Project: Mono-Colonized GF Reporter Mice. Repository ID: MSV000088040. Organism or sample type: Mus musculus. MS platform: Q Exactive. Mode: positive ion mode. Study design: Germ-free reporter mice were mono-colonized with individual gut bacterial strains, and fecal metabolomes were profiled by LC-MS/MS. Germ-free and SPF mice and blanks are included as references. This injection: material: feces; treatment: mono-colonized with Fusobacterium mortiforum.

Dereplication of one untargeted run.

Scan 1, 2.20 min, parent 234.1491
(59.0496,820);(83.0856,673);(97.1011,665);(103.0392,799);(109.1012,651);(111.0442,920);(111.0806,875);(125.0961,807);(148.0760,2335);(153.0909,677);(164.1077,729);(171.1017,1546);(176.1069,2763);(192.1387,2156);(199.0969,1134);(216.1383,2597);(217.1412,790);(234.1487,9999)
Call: The ion is C14H20NO2+. Estimated probability 0.98.

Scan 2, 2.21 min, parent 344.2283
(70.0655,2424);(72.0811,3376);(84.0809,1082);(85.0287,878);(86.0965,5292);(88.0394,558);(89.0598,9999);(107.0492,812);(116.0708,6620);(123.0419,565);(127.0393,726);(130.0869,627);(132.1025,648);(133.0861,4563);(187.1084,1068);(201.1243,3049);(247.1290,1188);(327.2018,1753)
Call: The ion is C14H34NO8+. Likely class: Organooxygen compounds. Estimated probability 1.00.

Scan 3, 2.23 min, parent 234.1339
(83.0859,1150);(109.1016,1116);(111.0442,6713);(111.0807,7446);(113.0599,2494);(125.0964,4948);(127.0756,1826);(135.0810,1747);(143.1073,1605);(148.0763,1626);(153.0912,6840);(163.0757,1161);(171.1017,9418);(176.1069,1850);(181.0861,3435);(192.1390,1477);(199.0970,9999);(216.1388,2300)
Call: C10H20NO5+; most likely C10H16O5 as [M+NH4]+. No structure assigned. Estimated probability 0.98.

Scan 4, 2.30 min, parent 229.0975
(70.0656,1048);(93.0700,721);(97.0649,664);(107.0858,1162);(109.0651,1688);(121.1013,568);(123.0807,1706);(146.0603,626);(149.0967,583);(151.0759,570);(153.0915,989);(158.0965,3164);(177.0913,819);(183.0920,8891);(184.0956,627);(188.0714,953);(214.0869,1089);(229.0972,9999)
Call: The ion is C13H13N2O2+. Estimated probability 0.98.

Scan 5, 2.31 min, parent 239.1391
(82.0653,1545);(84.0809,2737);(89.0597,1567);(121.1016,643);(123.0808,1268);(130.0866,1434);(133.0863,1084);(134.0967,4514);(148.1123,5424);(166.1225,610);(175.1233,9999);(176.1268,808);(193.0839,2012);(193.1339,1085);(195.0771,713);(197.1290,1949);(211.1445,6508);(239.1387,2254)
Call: Tentative composition C12H19N2O3+. Likely class: Carboxylic acids and derivatives. Estimated probability 0.82.
Chance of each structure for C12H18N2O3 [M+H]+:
19% 2-amino-6-(2-formyl-5-methylpyrrol-1-yl)hexanoic acid, Cc1ccc(C=O)n1CCCCC(N)C(=O)O (in silico)
81% other
